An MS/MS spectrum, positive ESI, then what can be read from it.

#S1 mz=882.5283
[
93.075/6.0
105.072/5.8 C8H9+
117.072/6.6 C9H9+
121.101/10.9 C9H13+
129.071/6.0 C10H9+
133.093/8.9
142.081/7.1
145.097/15.6
159.119/8.6 C12H15+
184.037/6.1 C4H11NO5P+
184.075/78.5
185.058/7.0 C5H14O5P+
185.080/9.6
226.016/5.6
283.019/9.6 C15H8O4P+
283.055/5.6
305.986/6.8
339.294/9.8
341.302/5.6
385.272/17.6
387.296/8.6
465.232/6.5
572.302/6.3
599.524/5.8
623.511/6.8
625.522/93.2
626.523/36.7
627.536/8.6
697.523/100.0
698.408/6.3 C36H61NO10P+
698.517/76.2
699.529/12.6
879.633/6.1
880.524/7.6
880.583/24.8
882.526/39.1 C50H77NO10P+ precursor
]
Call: phosphatidylserine; PS 44:11; C50H76NO10P; [M+H]+. Only the total of carbons and double bonds is known. Observed at 626 s.

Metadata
Organism or sample type: Mus musculus
Acquired on: maXis
Sample: treatment: poly I:C, Streptococcus; material: fetal brain
Study: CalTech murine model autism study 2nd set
